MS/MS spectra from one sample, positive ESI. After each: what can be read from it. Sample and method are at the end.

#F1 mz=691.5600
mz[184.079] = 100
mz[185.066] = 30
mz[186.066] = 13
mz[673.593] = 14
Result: No confident match or formula. Observed at 1035 s.

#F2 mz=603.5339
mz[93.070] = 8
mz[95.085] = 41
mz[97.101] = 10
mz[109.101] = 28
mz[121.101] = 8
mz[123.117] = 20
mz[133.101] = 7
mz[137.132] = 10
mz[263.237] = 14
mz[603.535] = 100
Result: C39H71O4+; most likely C39H72O5 as [M+H-H2O]+. No structure assigned. Observed at 1049 s.
Annotated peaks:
m/z 93.070 C7H9+
m/z 95.085 C7H11+
m/z 97.101 C7H13+
m/z 109.101 C8H13+
m/z 121.101 C9H13+
m/z 123.117 C9H15+
m/z 133.101 C10H13+
m/z 137.132 C10H17+
m/z 263.237 C18H31O+
m/z 603.535 C39H71O4+ precursor

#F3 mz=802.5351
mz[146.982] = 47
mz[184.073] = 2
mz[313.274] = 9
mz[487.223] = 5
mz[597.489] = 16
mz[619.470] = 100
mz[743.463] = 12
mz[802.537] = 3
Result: C44H78NNaO8P+; most likely C44H78NO8P as [M+Na]+. No structure assigned. Observed at 1050 s.
Annotated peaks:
m/z 146.982 C2H5NaO4P+
m/z 313.274 C19H37O3+
m/z 487.223 C25H37NaO6P+
m/z 597.489 C39H65O4+
m/z 743.463 C41H69NaO8P+ loss of C3H9N
m/z 802.537 C44H78NNaO8P+ precursor

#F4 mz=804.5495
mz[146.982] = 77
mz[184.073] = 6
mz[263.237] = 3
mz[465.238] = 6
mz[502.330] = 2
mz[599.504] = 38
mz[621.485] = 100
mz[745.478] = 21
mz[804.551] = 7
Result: C44H80NNaO8P+; most likely C44H80NO8P as [M+Na]+. No structure assigned. Likely class: Glycerophospholipids. Observed at 1070 s.
Annotated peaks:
m/z 146.982 C2H5NaO4P+
m/z 465.238 C23H39NaO6P+
m/z 599.504 C39H67O4+
m/z 745.478 C41H71NaO8P+ loss of C3H9N
m/z 804.551 C44H80NNaO8P+ precursor

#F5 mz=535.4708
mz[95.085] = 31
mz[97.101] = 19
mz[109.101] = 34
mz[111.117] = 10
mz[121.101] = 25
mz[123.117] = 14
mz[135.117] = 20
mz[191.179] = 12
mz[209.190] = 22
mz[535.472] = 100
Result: Ion formula C34H63O4+; adduct and structure open. Observed at 1085 s.
Annotated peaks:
m/z 95.085 C7H11+
m/z 97.101 C7H13+
m/z 109.101 C8H13+
m/z 111.117 C8H15+
m/z 121.101 C9H13+
m/z 123.117 C9H15+
m/z 135.117 C10H15+
m/z 191.179 C14H23+
m/z 209.190 C14H25O+
m/z 535.472 C34H63O4+ precursor

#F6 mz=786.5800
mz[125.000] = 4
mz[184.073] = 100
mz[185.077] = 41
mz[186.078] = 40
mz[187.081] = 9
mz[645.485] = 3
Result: Not annotated. Observed at 1131 s.

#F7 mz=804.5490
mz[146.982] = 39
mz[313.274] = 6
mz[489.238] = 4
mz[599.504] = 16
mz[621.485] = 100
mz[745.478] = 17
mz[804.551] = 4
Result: C44H80NNaO8P+; most likely C44H80NO8P as [M+Na]+. No structure assigned. Likely class: Glycerophospholipids. Observed at 1137 s.
Annotated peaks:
m/z 146.982 C2H5NaO4P+
m/z 313.274 C19H37O3+
m/z 599.504 C39H67O4+
m/z 745.478 C41H71NaO8P+ loss of C3H9N
m/z 804.551 C44H80NNaO8P+ precursor

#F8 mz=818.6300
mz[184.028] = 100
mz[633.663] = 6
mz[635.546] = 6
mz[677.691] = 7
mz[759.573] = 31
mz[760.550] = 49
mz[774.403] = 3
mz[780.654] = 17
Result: Unassigned. Observed at 1155 s.

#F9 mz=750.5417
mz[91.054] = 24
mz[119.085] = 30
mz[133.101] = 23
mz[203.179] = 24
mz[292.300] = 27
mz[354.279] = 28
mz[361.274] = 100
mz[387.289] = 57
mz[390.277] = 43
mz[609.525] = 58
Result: [M+H]+ of PE O-38:6, C43H76NO7P. Observed at 1204 s.
Annotated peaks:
m/z 91.054 C7H7+
m/z 119.085 C9H11+
m/z 133.101 C10H13+
m/z 203.179 C15H23+
m/z 292.300 C20H38N+
m/z 354.279 C24H36NO+
m/z 361.274 C23H37O3+
m/z 387.289 C25H39O3+
m/z 390.277 C20H41NO4P+
m/z 609.525 C41H69O3+ loss of C2H8NO4P

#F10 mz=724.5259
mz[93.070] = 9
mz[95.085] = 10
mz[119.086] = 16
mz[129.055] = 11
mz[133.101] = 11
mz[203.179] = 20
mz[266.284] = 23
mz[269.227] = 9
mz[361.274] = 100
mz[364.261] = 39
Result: Ion formula C41H75NO7P+; adduct and structure open. Observed at 1211 s.
Annotated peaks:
m/z 93.070 C7H9+
m/z 95.085 C7H11+
m/z 119.086 C9H11+
m/z 129.055 C6H9O3+
m/z 133.101 C10H13+
m/z 203.179 C15H23+
m/z 266.284 C18H36N+
m/z 269.227 C20H29+
m/z 361.274 C23H37O3+
m/z 364.261 C18H39NO4P+

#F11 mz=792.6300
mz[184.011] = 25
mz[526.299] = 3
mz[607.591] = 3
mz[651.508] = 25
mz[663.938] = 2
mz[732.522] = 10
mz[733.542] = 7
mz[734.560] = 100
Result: Unassigned. Observed at 1219 s.

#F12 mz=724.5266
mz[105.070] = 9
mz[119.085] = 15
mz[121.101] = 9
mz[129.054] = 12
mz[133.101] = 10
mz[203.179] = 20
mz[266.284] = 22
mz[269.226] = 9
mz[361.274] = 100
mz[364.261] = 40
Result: Ion formula C41H75NO7P+; adduct and structure open. Observed at 1221 s.
Annotated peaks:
m/z 105.070 C8H9+
m/z 119.085 C9H11+
m/z 121.101 C9H13+
m/z 129.054 C6H9O3+
m/z 133.101 C10H13+
m/z 203.179 C15H23+
m/z 266.284 C18H36N+
m/z 269.226 C20H29+
m/z 361.274 C23H37O3+
m/z 364.261 C18H39NO4P+

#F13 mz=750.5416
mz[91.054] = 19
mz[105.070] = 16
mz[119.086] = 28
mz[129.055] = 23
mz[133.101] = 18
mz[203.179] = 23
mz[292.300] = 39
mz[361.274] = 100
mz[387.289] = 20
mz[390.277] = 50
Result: Ion formula C43H77NO7P+; adduct and structure open. Likely class: Glycerophospholipids. Observed at 1233 s.
Annotated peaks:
m/z 91.054 C7H7+
m/z 105.070 C8H9+
m/z 119.086 C9H11+
m/z 129.055 C6H9O3+
m/z 133.101 C10H13+
m/z 203.179 C15H23+
m/z 292.300 C20H38N+
m/z 361.274 C23H37O3+
m/z 387.289 C25H39O3+
m/z 390.277 C20H41NO4P+

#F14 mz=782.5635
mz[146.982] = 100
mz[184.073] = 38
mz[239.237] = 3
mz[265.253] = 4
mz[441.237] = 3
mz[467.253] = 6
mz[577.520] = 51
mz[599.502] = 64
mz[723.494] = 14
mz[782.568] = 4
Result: [M+Na]+ of PC 34:1, C42H82NO8P. Observed at 1238 s.
Annotated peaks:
m/z 146.982 C2H5NaO4P+
m/z 467.253 C23H41NaO6P+
m/z 577.520 C37H69O4+
m/z 723.494 C39H73NaO8P+ loss of C3H9N
m/z 782.568 C42H82NNaO8P+ precursor

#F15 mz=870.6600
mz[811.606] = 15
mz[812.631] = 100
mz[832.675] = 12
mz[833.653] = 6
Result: No annotation. Observed at 1249 s.

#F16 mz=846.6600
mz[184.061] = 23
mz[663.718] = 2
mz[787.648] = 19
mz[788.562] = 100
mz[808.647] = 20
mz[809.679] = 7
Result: Unassigned. Observed at 1264 s.

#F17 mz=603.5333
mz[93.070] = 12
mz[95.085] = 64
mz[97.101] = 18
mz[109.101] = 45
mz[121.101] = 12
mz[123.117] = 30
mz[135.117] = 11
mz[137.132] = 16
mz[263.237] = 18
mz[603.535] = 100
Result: C39H71O4+; most likely C39H72O5 as [M+H-H2O]+. No structure assigned. Observed at 1281 s.
Annotated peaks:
m/z 93.070 C7H9+
m/z 95.085 C7H11+
m/z 97.101 C7H13+
m/z 109.101 C8H13+
m/z 121.101 C9H13+
m/z 123.117 C9H15+
m/z 135.117 C10H15+
m/z 137.132 C10H17+
m/z 263.237 C18H31O+
m/z 603.535 C39H71O4+ precursor

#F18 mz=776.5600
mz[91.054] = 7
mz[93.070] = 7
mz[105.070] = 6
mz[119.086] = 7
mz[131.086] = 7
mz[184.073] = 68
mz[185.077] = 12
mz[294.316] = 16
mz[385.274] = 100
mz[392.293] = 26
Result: Ion formula C45H79NO7P+; adduct and structure open. Likely class: Glycerophospholipids. Observed at 1291 s.
Annotated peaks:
m/z 91.054 C7H7+
m/z 93.070 C7H9+
m/z 105.070 C8H9+
m/z 119.086 C9H11+
m/z 131.086 C10H11+
m/z 184.073 C5H15NO4P+
m/z 294.316 C20H40N+
m/z 385.274 C25H37O3+
m/z 392.293 C20H43NO4P+

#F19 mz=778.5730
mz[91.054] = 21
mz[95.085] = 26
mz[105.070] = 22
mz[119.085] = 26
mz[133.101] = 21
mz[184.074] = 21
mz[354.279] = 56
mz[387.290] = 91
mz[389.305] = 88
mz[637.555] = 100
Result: Ion formula C45H81NO7P+; adduct and structure open. Likely class: Glycerophospholipids. Observed at 1306 s.
Annotated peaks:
m/z 91.054 C7H7+
m/z 95.085 C7H11+
m/z 105.070 C8H9+
m/z 119.085 C9H11+
m/z 133.101 C10H13+
m/z 184.074 C5H15NO4P+
m/z 354.279 C24H36NO+
m/z 387.290 C25H39O3+
m/z 389.305 C25H41O3+
m/z 637.555 C43H73O3+ loss of C2H8NO4P

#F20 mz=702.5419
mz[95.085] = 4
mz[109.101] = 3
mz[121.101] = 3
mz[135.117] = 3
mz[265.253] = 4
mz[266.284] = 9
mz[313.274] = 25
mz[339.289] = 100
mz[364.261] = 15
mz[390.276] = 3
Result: C39H77NO7P+; most likely C39H76NO7P as [M+H]+. No structure assigned. Observed at 1308 s.
Annotated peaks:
m/z 266.284 C18H36N+
m/z 313.274 C19H37O3+
m/z 339.289 C21H39O3+
m/z 364.261 C18H39NO4P+

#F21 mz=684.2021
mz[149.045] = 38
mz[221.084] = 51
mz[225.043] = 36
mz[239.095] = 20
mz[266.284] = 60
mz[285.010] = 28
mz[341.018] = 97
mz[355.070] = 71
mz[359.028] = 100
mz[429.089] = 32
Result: Unassigned. Observed at 1311 s.

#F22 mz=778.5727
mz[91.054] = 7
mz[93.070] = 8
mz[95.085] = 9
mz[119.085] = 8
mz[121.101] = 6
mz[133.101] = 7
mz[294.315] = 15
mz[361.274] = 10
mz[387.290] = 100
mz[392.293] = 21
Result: Ion formula C45H81NO7P+; adduct and structure open. Observed at 1319 s.
Annotated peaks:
m/z 91.054 C7H7+
m/z 93.070 C7H9+
m/z 95.085 C7H11+
m/z 119.085 C9H11+
m/z 121.101 C9H13+
m/z 133.101 C10H13+
m/z 294.315 C20H40N+
m/z 361.274 C23H37O3+
m/z 387.290 C25H39O3+
m/z 392.293 C20H43NO4P+

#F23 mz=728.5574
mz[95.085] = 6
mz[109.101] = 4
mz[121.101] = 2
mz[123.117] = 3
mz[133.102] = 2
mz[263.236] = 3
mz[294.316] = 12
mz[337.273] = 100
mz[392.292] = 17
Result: Ion formula C41H79NO7P+; adduct and structure open. Observed at 1337 s.
Annotated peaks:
m/z 95.085 C7H11+
m/z 294.316 C20H40N+
m/z 337.273 C21H37O3+
m/z 392.292 C20H43NO4P+

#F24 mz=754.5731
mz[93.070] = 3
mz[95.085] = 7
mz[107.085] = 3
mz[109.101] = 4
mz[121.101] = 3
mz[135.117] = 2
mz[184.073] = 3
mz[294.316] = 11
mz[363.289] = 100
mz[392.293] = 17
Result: Ion formula C43H81NO7P+; adduct and structure open. Likely class: Glycerophospholipids. Observed at 1347 s.
Annotated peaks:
m/z 95.085 C7H11+
m/z 294.316 C20H40N+
m/z 363.289 C23H39O3+
m/z 392.293 C20H43NO4P+

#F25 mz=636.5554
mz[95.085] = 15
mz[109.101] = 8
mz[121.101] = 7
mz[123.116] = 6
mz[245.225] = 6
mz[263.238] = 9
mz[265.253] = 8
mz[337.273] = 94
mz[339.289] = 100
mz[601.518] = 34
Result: Fragments are those of a diacylglycerol. Mass fits DG 18:1_18:2, C39H70O5, as [M+NH4]+. Chain lengths come from the fragments; sn-positions and double-bond positions are open. Observed at 1349 s.
Annotated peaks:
m/z 95.085 C7H11+
m/z 109.101 C8H13+
m/z 121.101 C9H13+
m/z 123.116 C9H15+
m/z 265.253 C18H33O+
m/z 337.273 C21H37O3+
m/z 339.289 C21H39O3+
m/z 601.518 C39H69O4+ loss of H2O + NH3

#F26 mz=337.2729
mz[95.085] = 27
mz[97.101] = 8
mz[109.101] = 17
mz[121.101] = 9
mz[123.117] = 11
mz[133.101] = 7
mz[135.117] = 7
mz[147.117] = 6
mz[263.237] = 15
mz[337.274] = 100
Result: Ion formula C21H37O3+; adduct and structure open. Observed at 1354 s.
Annotated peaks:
m/z 95.085 C7H11+
m/z 97.101 C7H13+
m/z 109.101 C8H13+
m/z 121.101 C9H13+
m/z 123.117 C9H15+
m/z 133.101 C10H13+
m/z 135.117 C10H15+
m/z 147.117 C11H15+ loss of C10H22O3
m/z 263.237 C18H31O+ loss of C3H6O2
m/z 337.274 C21H37O3+ precursor

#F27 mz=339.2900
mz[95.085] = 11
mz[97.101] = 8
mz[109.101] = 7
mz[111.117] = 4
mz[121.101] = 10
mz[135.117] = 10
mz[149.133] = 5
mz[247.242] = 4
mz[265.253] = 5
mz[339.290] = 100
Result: Ion formula C21H39O3+; adduct and structure open. Observed at 1354 s.
Annotated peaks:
m/z 95.085 C7H11+
m/z 97.101 C7H13+
m/z 109.101 C8H13+
m/z 111.117 C8H15+
m/z 121.101 C9H13+
m/z 135.117 C10H15+
m/z 149.133 C11H17+ loss of C10H22O3
m/z 247.242 C18H31+ loss of C3H8O3
m/z 265.253 C18H33O+ loss of C3H6O2
m/z 339.290 C21H39O3+ precursor

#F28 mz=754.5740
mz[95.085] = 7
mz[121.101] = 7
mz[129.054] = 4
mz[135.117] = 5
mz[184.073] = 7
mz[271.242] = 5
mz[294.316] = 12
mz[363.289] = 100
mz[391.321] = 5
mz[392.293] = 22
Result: Ion formula C43H81NO7P+; adduct and structure open. Observed at 1356 s.
Annotated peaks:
m/z 95.085 C7H11+
m/z 121.101 C9H13+
m/z 135.117 C10H15+
m/z 184.073 C5H15NO4P+
m/z 271.242 C20H31+
m/z 294.316 C20H40N+
m/z 363.289 C23H39O3+
m/z 391.321 C25H43O3+
m/z 392.293 C20H43NO4P+

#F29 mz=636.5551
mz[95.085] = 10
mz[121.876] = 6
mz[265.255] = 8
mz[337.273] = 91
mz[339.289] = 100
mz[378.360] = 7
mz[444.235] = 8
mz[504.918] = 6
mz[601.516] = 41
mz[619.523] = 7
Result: Fragments are those of a diacylglycerol. Mass fits DG 18:1_18:2, C39H70O5, as [M+NH4]+. Double-bond positions are not determined. Observed at 1357 s.
Annotated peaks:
m/z 95.085 C7H11+
m/z 337.273 C21H37O3+
m/z 339.289 C21H39O3+

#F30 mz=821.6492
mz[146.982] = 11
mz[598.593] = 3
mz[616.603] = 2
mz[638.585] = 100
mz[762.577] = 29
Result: C46H91N2NaO6P+; most likely C46H91N2O6P as [M+Na]+. No structure assigned. Observed at 1374 s.
Annotated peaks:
m/z 146.982 C2H5NaO4P+
m/z 762.577 C43H82NNaO6P+ loss of C3H9N

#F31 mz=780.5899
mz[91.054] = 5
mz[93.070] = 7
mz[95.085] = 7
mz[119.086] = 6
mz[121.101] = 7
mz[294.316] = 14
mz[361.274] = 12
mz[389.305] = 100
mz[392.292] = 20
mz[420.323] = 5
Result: Ion formula C45H83NO7P+; adduct and structure open. Observed at 1376 s.
Annotated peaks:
m/z 91.054 C7H7+
m/z 93.070 C7H9+
m/z 95.085 C7H11+
m/z 119.086 C9H11+
m/z 121.101 C9H13+
m/z 294.316 C20H40N+
m/z 361.274 C23H37O3+
m/z 389.305 C25H41O3+
m/z 392.292 C20H43NO4P+
m/z 420.323 C22H47NO4P+

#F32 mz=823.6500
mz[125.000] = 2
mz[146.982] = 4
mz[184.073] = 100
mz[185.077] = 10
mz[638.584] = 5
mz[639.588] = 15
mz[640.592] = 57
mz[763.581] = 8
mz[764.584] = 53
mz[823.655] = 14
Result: Unknown. Observed at 1376 s.

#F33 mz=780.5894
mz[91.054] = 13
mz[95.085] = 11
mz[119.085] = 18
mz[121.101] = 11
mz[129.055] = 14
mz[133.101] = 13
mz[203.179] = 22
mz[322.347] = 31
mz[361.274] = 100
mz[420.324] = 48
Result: Ion formula C45H83NO7P+; adduct and structure open. Likely class: Glycerophospholipids. Observed at 1385 s.
Annotated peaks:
m/z 91.054 C7H7+
m/z 95.085 C7H11+
m/z 119.085 C9H11+
m/z 121.101 C9H13+
m/z 129.055 C6H9O3+
m/z 133.101 C10H13+
m/z 203.179 C15H23+
m/z 322.347 C22H44N+
m/z 361.274 C23H37O3+
m/z 420.324 C22H47NO4P+

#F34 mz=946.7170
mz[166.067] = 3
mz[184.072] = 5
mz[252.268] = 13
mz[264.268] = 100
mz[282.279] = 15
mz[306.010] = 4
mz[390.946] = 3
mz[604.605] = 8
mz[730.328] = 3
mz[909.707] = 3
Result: C52H100NO13+; most likely C52H99NO13 as [M+H]+. No structure assigned. Observed at 1388 s.
Annotated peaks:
m/z 252.268 C17H34N+
m/z 264.268 C18H34N+
m/z 282.279 C18H36NO+
m/z 306.010 C9H8NO11+

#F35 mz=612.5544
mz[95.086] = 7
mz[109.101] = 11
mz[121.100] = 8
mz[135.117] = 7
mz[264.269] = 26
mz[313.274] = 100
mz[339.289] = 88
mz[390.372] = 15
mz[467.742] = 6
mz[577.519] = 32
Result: Ion formula C37H74NO5+; adduct and structure open. Observed at 1399 s.
Annotated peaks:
m/z 95.086 C7H11+
m/z 109.101 C8H13+
m/z 121.100 C9H13+
m/z 135.117 C10H15+
m/z 264.269 C18H34N+
m/z 313.274 C19H37O3+
m/z 339.289 C21H39O3+
m/z 577.519 C37H69O4+ loss of H2O + NH3

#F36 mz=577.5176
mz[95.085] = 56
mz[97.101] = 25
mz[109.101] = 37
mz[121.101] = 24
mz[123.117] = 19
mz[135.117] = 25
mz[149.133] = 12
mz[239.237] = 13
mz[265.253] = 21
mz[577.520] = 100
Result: Ion formula C37H69O4+; adduct and structure open. Observed at 1400 s.
Annotated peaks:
m/z 95.085 C7H11+
m/z 97.101 C7H13+
m/z 109.101 C8H13+
m/z 121.101 C9H13+
m/z 123.117 C9H15+
m/z 135.117 C10H15+
m/z 149.133 C11H17+
m/z 239.237 C16H31O+
m/z 265.253 C18H33O+
m/z 577.520 C37H69O4+ precursor

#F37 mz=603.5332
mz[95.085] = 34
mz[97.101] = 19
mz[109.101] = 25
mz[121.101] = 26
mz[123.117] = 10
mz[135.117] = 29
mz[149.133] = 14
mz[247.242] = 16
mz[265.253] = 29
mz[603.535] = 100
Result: C39H71O4+; most likely C39H72O5 as [M+H-H2O]+. No structure assigned. Observed at 1402 s.
Annotated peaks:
m/z 95.085 C7H11+
m/z 97.101 C7H13+
m/z 109.101 C8H13+
m/z 121.101 C9H13+
m/z 123.117 C9H15+
m/z 135.117 C10H15+
m/z 149.133 C11H17+
m/z 247.242 C18H31+
m/z 265.253 C18H33O+
m/z 603.535 C39H71O4+ precursor

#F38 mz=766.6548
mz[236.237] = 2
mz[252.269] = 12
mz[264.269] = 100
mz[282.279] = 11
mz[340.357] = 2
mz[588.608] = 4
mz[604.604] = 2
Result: C46H88NO7+; most likely C46H89NO8 as [M+H-H2O]+. No structure assigned. Observed at 1413 s.
Annotated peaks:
m/z 252.269 C17H34N+
m/z 264.269 C18H34N+
m/z 282.279 C18H36NO+
m/z 588.608 C40H78NO+ loss of C6H10O6

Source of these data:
Species: Homo sapiens
Acquired on: LTQ Velos ETD
Material: blood plasma
Clinical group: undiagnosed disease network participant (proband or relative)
Method: LC-MS/MS lipidomics, positive mode
Study: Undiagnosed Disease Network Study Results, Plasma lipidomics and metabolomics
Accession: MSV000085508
